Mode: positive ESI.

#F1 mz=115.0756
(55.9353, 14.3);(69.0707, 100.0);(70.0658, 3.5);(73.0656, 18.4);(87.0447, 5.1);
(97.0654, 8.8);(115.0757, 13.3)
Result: Ion C6H11O2+, likely [M+H]+ of C6H10O2; structure open. Likely class: Lactones. Estimated probability 0.92. RT 463 s.
Candidates for C6H10O2 [M+H]+, with the chance of each: 38% Caprolactone, O=C1CCCCCO1; 7% 5-Hexanolide, CC1CCCC(=O)O1; 5% Gamma-Caprolactone, CCC1CCC(=O)O1; 50% other

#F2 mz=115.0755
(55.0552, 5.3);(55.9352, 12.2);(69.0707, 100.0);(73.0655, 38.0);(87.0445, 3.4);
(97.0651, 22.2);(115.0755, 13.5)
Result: Fragment formulas: 97.0651 C6H9O+, 73.0655 C4H9O+, 69.0707 C5H9+, 55.0552 C4H7+. Ion C6H11O2+, likely [M+H]+ of C6H10O2; structure open. Likely class: Lactones. Estimated probability 0.94. RT 452 s.
Candidates for C6H10O2 [M+H]+, with the chance of each: 38% Caprolactone, O=C1CCCCCO1; 7% 5-Hexanolide, CC1CCCC(=O)O1; 5% Gamma-Caprolactone, CCC1CCC(=O)O1; 50% other

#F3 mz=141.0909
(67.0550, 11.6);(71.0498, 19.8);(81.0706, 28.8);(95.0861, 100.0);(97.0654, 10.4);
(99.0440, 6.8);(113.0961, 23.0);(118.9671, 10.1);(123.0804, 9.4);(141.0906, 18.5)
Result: The ion is C8H13O2+. Estimated probability 1.00. RT 437 s.
Candidates, with the chance of each: 9% 5-Oxooctanoic acid, CCCC(=O)CCCC(=O)O as [M+H-H2O]+; 4% 4-methyl-5-propyl-3H-furan-2-one, CCCC1=C(C)CC(=O)O1 as [M+H]+; 4% 2,2,4,4-Tetramethylcyclobutanedione, CC1(C)C(=O)C(C)(C)C1=O as [M+H]+; 83% other

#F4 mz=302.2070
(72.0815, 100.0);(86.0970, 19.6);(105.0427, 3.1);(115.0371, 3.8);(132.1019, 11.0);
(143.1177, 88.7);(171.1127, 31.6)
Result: Ion C14H28N3O4+, likely [M+H]+ of C14H27N3O4; structure open. Estimated probability 0.98. RT 461 s.
Candidates for C14H27N3O4 [M+H]+, with the chance of each: 18% Ala-Val-Ile, CCC(C)C(NC(=O)C(NC(=O)C(C)N)C(C)C)C(=O)O; 12% Ala-Val-Leu, CC(C)CC(NC(=O)C(NC(=O)C(C)N)C(C)C)C(=O)O; 70% other

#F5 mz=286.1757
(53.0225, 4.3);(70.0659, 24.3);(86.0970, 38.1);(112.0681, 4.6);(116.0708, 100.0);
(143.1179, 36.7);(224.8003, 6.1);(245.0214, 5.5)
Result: Main product ions: 143.1179 C7H15N2O+, 116.0708 C5H10NO2+, 86.0970 C5H12N+, 70.0659 C4H8N+. Ion C13H24N3O4+, likely [M+H]+ of C13H23N3O4; structure open. Likely class: Carboxylic acids and derivatives. Estimated probability 0.96. RT 433 s.
Candidates for C13H23N3O4 [M+H]+, with the chance of each: 51% Ala-Val-Pro, CC(N)C(=O)NC(C(=O)N1CCCC1C(=O)O)C(C)C; 4% Val-Ala-Pro, CC(NC(=O)C(N)C(C)C)C(=O)N1CCCC1C(=O)O; 4% CC(C)CC(N)C(=O)NCC(=O)N1CCCC1C(=O)O; 41% other

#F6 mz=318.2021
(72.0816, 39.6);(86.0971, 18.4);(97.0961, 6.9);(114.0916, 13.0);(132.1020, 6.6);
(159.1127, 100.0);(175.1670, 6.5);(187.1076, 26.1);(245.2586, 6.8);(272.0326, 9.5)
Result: Ion C14H28N3O5+, likely [M+H]+ of C14H27N3O5; structure open. Likely class: Carboxylic acids and derivatives. Estimated probability 0.98. RT 437 s.
Candidates for C14H27N3O5 [M+H]+, with the chance of each: 15% Ser-Val-Leu, CC(C)CC(NC(=O)C(NC(=O)C(N)CO)C(C)C)C(=O)O; 12% Ser-Val-Ile, CCC(C)C(NC(=O)C(NC(=O)C(N)CO)C(C)C)C(=O)O; 73% other

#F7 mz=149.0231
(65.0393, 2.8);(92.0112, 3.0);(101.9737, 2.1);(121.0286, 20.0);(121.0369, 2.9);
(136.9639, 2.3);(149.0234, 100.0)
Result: Peaks explained: 121.0286 C7H5O2+, 65.0393 C5H5+. The ion is C8H5O3+. Estimated probability 1.00. RT 462 s.

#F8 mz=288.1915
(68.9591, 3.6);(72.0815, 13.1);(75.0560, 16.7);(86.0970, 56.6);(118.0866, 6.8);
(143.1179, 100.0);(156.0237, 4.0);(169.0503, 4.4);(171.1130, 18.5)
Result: Ion C13H26N3O4+, likely [M+H]+ of C13H25N3O4; structure open. Estimated probability 0.98. RT 430 s.
Candidates for C13H25N3O4 [M+H]+, with the chance of each: 23% Gly-Ile-Val, CCC(C)C(NC(=O)CN)C(=O)NC(C(=O)O)C(C)C; 7% Gly-Leu-Val, CC(C)CC(NC(=O)CN)C(=O)NC(C(=O)O)C(C)C; 70% other

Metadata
Acquired on: Q Exactive
Method: iterative inclusion list acquisition
Material: sewage sludge
Data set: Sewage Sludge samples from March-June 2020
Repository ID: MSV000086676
